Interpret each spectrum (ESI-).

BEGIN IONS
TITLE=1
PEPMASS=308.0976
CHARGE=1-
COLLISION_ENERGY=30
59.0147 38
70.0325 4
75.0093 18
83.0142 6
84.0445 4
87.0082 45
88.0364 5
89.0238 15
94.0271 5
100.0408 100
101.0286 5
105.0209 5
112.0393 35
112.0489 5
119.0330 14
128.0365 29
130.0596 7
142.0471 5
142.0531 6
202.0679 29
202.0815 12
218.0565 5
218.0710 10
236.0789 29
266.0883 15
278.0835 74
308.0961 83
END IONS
Ion C11H18NO9-, likely [M-H]- of C11H19NO9; structure open. Class: Organooxygen compounds. Retention time: 343 s.
Structure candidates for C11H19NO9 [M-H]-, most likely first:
CC(=O)NC1C(OC(CO)C(=O)O)OC(CO)C(O)C1O (in silico) (15%)
CC(=O)N(C(CO)C(=O)O)C1OC(CO)C(O)C(O)C1O (4%)
none of these (81%)
Fragment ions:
308.0961 C11H18NO9- precursor
266.0883 C9H16NO8- (loss of C2H2O)
236.0789 C8H14NO7- (loss of C3H4O2)
128.0365 C5H6NO3- (loss of C6H12O6)
119.0330 C4H7O4- (loss of C7H11NO5)
112.0393 C5H6NO2- (loss of C6H12O7)
100.0408 C4H6NO2-
89.0238 C3H5O3-
87.0082 C3H3O3-
84.0445 C4H6NO-
83.0142 C4H3O2-
75.0093 C2H3O3-
59.0147 C2H3O2-

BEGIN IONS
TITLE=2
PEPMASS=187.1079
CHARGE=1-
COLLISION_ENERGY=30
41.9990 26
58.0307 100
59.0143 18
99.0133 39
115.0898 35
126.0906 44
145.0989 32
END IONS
Ion C8H15N2O3-, likely [M-H]- of C8H16N2O3; structure open. Class: Carboxylic acids and derivatives. Retention time: 344 s.
Structure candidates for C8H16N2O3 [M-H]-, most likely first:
3-(3-acetamidopropylamino)propanoic acid, CC(=O)NCCCNCCC(=O)O (39%)
N-alpha-acetyllysine, CC(=O)NC(CCCCN)C(=O)O (5%)
none of these (56%)
Fragment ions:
145.0989 C6H13N2O2- (loss of C2H2O)
126.0906 C7H12NO- (loss of CH3NO2)
59.0143 C2H3O2- (loss of C6H12N2O)
58.0307 C2H4NO- (loss of C6H11NO2)
41.9990 CNO- (loss of C7H15NO2)

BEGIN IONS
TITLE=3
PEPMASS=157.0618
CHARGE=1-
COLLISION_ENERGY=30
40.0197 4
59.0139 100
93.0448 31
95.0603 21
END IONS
Ion formula C6H9N2O3-; adduct and structure open. Retention time: 345 s.
Structure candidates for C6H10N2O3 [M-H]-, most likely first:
5-hydroxyectoine, CC1=NC(C(=O)O)C(O)CN1 (26%)
5-hydroxyiminopiperidine-2-carboxylic acid, O=C(O)C1CCC(=NO)CN1 (9%)
2-(3-oxopiperazin-2-yl)acetic acid, O=C(O)CC1NCCNC1=O (6%)
none of these (59%)
Fragment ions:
95.0603 C5H7N2- (loss of CH2O3)
93.0448 C5H5N2- (loss of CH2O2 + H2O)
59.0139 C2H3O2- (loss of C4H6N2O)
40.0197 C2H2N- (loss of C4H7NO3)

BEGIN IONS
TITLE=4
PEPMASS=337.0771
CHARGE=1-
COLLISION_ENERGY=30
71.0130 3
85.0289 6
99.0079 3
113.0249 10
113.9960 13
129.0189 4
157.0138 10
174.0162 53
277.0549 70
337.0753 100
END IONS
[M-H]- of C12H18O11. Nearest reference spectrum ascorbyl glucoside, O=C1OC(C(O)CO)C(O)=C1OC1OC(CO)C(O)C(O)C1O; the fit is partial, so an isomer is as likely. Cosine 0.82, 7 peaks. Retention time: 347 s.
Fragment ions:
337.0753 C12H17O11- precursor
277.0549 C10H13O9- (loss of C2H4O2)
157.0138 C6H5O5- (loss of C6H12O6)
129.0189 C5H5O4-
113.0249 C5H5O3-
99.0079 C4H3O3-
71.0130 C3H3O2-

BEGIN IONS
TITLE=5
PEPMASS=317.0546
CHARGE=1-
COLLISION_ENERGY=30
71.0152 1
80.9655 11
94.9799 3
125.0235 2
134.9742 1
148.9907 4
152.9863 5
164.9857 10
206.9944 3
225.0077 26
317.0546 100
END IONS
Ion C9H17O10S-, likely [M-H]- of C9H18O10S; structure open. Retention time: 349 s.
Structure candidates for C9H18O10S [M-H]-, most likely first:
O=S(=O)(O)CC1OC(OCC(O)CO)C(O)C(O)C1O (44%)
O=S(=O)(O)CC1OC(OC(CO)CO)C(O)C(O)C1O (19%)
none of these (37%)
Fragment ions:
317.0546 C9H17O10S- precursor
225.0077 C6H9O7S- (loss of C3H8O3)
206.9944 C6H7O6S- (loss of C3H10O4)
164.9857 C4H5O5S- (loss of C5H12O5)
152.9863 C3H5O5S- (loss of C6H12O5)
148.9907 C4H5O4S- (loss of C5H12O6)
134.9742 C3H3O4S- (loss of C6H14O6)
125.0235 C6H5O3- (loss of C3H12O7S)
94.9799 CH3O3S-
80.9655 HO3S-
71.0152 C3H3O2-

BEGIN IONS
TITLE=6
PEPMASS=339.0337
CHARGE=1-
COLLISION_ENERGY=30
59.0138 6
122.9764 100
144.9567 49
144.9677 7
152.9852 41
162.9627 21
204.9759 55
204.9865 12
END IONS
Ion C9H16NaO10S-, likely [M+Na-2H]- of C9H18O10S; structure open. This ion alone may not settle the call. Retention time: 350 s.
Fragment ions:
152.9852 C3H5O5S- (loss of C6H11NaO5)
144.9567 C2H2NaO4S- (loss of C7H14O6)
122.9764 C2H3O4S-
59.0138 C2H3O2-

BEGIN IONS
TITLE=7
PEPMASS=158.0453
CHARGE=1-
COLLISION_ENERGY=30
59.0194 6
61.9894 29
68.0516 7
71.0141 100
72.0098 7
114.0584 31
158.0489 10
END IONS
Ion formula C6H8NO4-; adduct and structure open. Retention time: 350 s.
Fragment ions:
72.0098 C2H2NO2- (loss of C4H6O2)
71.0141 C3H3O2- (loss of C3H5NO2)
68.0516 C4H6N- (loss of C2H2O4)

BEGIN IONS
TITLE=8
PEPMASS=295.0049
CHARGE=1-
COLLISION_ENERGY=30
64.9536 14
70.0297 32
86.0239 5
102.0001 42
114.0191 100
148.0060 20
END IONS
Ion C8H11N2O6S2-, likely [M-H]- of C8H12N2O6S2; structure open. Class: Carboxylic acids and derivatives. Retention time: 350 s.
Structure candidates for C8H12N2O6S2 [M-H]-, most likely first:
O=CNC(CSSCC(NC=O)C(=O)O)C(=O)O (48%)
O=CNC(CSSCC(C=O)NC(=O)O)C(=O)O (12%)
NC(CSSCC(C(=O)O)N(C=O)C=O)C(=O)O (6%)
none of these (34%)
Fragment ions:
148.0060 C4H6NO3S- (loss of C4H5NO3S)
114.0191 C4H4NO3- (loss of C4H7NO3S2)
86.0239 C3H4NO2-
70.0297 C3H4NO-
64.9536 HS2-

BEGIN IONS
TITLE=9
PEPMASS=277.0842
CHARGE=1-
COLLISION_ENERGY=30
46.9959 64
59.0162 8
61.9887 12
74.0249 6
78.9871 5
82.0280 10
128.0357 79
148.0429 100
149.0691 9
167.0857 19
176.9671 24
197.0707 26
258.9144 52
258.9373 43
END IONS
Ion formula C10H17N2O5S-; adduct and structure open. Class: Carboxylic acids and derivatives. Retention time: 352 s.
Fragment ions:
148.0429 C5H10NO2S- (loss of C5H7NO3)
128.0357 C5H6NO3- (loss of C5H11NO2S)
82.0280 C4H4NO- (loss of C6H13NO4S)
78.9871 CH3O2S- (loss of C9H14N2O3)
74.0249 C2H4NO2-
46.9959 CH3S-

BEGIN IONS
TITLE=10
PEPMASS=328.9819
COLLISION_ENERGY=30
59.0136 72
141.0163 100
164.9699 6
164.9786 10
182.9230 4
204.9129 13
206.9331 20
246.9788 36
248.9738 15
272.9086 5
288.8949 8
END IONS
Not annotated. Retention time: 353 s.

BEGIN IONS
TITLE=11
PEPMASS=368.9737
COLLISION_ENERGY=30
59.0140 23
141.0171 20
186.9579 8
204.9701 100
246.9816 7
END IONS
No annotation. Retention time: 354 s.

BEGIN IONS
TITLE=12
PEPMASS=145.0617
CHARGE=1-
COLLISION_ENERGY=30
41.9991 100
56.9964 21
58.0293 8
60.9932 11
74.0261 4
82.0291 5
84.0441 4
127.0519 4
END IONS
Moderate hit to Glutamine, N=C(O)CCC(N)C(=O)O; C5H10N2O3 as [M-H]-. The formula is firmer than the structure. (Organic acids and derivatives / Carboxylic acids and derivatives). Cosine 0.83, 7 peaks. Retention time: 369 s.
Fragment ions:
127.0519 C5H7N2O2- (loss of H2O)
84.0441 C4H6NO- (loss of CH3NO2)
74.0261 C2H4NO2- (loss of C3H5NO)
58.0293 C2H4NO- (loss of C3H5NO2)
41.9991 CNO- (loss of C4H9NO2)

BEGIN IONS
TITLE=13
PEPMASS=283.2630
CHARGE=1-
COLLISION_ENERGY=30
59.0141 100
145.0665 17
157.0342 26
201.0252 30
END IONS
Ion C18H35O2-, likely [M-H]- of C18H36O2; structure open. Retention time: 371 s.
Structure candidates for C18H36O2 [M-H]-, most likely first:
Palmityl acetate, CCCCCCCCCCCCCCCCOC(C)=O (27%)
none of these (73%)
Fragment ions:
59.0141 C2H3O2-

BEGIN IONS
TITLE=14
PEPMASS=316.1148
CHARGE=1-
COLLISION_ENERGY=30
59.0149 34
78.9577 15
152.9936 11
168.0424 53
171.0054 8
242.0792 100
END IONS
Glycero-3-phosphocholine, C[N+](C)(C)CCOP(=O)([O-])OCC(O)CO; C8H20NO6P, [M+CH3COO]-. No standard was run. Retention time: 377 s.
Structure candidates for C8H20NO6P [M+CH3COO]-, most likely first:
Glycero-3-phosphocholine, C[N+](C)(C)CCOP(=O)([O-])OCC(O)CO (99%)
none of these (1%)
Fragment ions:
242.0792 C7H17NO6P- (piece *[N+](C)(C)CCOP(=O)([O-])OCC(O)CO)
171.0054 C3H8O6P- (loss of C7H15NO2)
168.0424 C4H11NO4P- (loss of C6H12O4)
152.9936 C3H6O5P- glycerophosphate minus water
78.9577 O3P- metaphosphate
59.0149 C2H3O2-

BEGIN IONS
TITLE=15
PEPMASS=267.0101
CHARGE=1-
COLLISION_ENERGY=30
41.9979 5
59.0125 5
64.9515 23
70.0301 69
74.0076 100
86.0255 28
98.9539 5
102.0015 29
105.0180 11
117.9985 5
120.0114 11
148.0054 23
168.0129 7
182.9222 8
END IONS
Ion C7H11N2O5S2-, likely [M-H]- of C7H12N2O5S2; structure open. Class: Carboxylic acids and derivatives. Retention time: 379 s.
Structure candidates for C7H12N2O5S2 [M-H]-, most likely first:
NC(CSSCC(NC=O)C(=O)O)C(=O)O (in silico) (9%)
NC(CSSCC(N)(C=O)C(=O)O)C(=O)O (4%)
none of these (87%)
Fragment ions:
168.0129 C7H6NO2S- (loss of H5NO3S)
120.0114 C3H6NO2S- (loss of C4H5NO3S)
105.0180 C3H5O4- (loss of C4H6N2OS2)
102.0015 C3H4NOS- (loss of C4H7NO4S)
86.0255 C3H4NO2- (loss of C4H7NO3S2)
74.0076 C2H4NS- (loss of C5H7NO5S)
70.0301 C3H4NO- (loss of C4H7NO4S2)
64.9515 HS2-
59.0125 C2H3O2-
41.9979 CNO-

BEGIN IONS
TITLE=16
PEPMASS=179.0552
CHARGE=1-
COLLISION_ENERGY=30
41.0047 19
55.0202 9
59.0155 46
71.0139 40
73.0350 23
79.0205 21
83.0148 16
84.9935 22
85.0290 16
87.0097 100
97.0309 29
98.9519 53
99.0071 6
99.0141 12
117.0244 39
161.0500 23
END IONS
Ion C6H11O6-, likely [M-H]- of C6H12O6; structure open. Retention time: 379 s.
Fragment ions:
99.0071 C4H3O3- (loss of C2H8O3)
97.0309 C5H5O2- (loss of CH6O4)
87.0097 C3H3O3- (loss of C3H8O3)
85.0290 C4H5O2- (loss of C2H6O4)
84.9935 C3HO3- (loss of C3H10O3)
83.0148 C4H3O2- (loss of C2H8O4)
79.0205 C5H3O- (loss of CH8O5)
71.0139 C3H3O2- (loss of C3H8O4)
59.0155 C2H3O2- (loss of C4H8O4)
55.0202 C3H3O- (loss of C3H8O5)
41.0047 C2HO- (loss of C4H10O5)

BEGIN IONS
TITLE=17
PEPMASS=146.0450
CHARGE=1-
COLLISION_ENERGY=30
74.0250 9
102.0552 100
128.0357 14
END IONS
Level 2: glutamic acid | C5H9NO4 | [M-H]- | NC(CCC(=O)O)C(=O)O. Belongs to Carboxylic acids and derivatives. Retention time: 381 s.
Fragment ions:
128.0357 C5H6NO3- (loss of H2O)
102.0552 C4H8NO2- (loss of CO2)
74.0250 C2H4NO2- glycinate

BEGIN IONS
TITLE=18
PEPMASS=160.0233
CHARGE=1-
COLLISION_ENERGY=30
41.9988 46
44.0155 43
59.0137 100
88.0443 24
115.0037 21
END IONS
Ion formula C5H6NO5-; adduct and structure open. Retention time: 382 s.
Fragment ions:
115.0037 C4H3O4- (loss of CH3NO)
59.0137 C2H3O2- (loss of C3H3NO3)
44.0155 CH2NO- (loss of C4H4O4)
41.9988 CNO- (loss of C4H6O4)

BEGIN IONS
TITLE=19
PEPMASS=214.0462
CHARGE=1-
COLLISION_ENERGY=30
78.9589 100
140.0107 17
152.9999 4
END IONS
Ion formula C5H13NO6P-; adduct and structure open. Class: Glycerophospholipids. Retention time: 383 s.
Fragment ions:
140.0107 C2H7NO4P- (loss of C3H6O2)
78.9589 O3P- (loss of C5H13NO3)

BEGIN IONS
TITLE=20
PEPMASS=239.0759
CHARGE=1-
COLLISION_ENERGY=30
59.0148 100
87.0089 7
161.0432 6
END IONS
Level 3: related to the [M+HCOO]- ion of myo-Inositol, OC1C(O)C(O)C(O)C(O)C1O, with +CH2 (+14.0157 Da). Ion C8H15O8-, neutral C7H14O6. Suggests one more CH2 (methylated form or homolog). The scaffold is a hypothesis. Retention time: 383 s.
Fragment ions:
161.0432 C6H9O5- (loss of C2H6O3)
87.0089 C3H3O3- (loss of C5H12O5)
59.0148 C2H3O2- (loss of C6H12O6)

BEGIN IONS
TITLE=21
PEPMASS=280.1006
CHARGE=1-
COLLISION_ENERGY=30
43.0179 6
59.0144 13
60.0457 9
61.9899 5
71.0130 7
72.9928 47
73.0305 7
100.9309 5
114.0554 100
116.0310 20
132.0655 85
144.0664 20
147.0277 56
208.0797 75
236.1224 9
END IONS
Ion formula C10H18NO8-; adduct and structure open. Retention time: 383 s.
Fragment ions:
208.0797 C7H14NO6- (loss of C3H4O2)
147.0277 C5H7O5- (loss of C5H11NO3)
144.0664 C6H10NO3- (loss of C4H8O5)
132.0655 C5H10NO3- (loss of C5H8O5)
114.0554 C5H8NO2- (loss of C5H10O6)
73.0305 C3H5O2-
72.9928 C2HO3-
71.0130 C3H3O2-
60.0457 C2H6NO-
59.0144 C2H3O2-
43.0179 C2H3O-

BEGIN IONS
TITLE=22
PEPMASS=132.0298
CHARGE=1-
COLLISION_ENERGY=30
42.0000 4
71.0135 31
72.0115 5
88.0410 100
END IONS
Aspartic acid, NC(CC(=O)O)C(=O)O; C4H7NO4, [M-H]-. No standard was run. Class: Carboxylic acids and derivatives. Retention time: 389 s.
Structure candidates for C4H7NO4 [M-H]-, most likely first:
Aspartic acid, NC(CC(=O)O)C(=O)O (95%)
none of these (5%)
Fragment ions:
88.0410 C3H6NO2- (loss of CO2)
71.0135 C3H3O2- (loss of CH3NO2)
42.0000 CNO- (loss of C3H6O3)

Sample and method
Species named by the depositors: Galaxea fascicularis, Clavularia inflata
Instrument: ABI Sciex 6600 TripleTOF
Study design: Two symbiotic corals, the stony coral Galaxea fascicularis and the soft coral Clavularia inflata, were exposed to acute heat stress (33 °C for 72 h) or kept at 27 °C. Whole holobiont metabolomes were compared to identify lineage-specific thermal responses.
Sample: method: HILIC, negative mode; treatment: control (27 °C); material: whole coral holobiont; time: 72 h; chromatography: HILIC; ACQUITY UPLC BEH Amide (100 x 2.1mm,1.7um)
Project: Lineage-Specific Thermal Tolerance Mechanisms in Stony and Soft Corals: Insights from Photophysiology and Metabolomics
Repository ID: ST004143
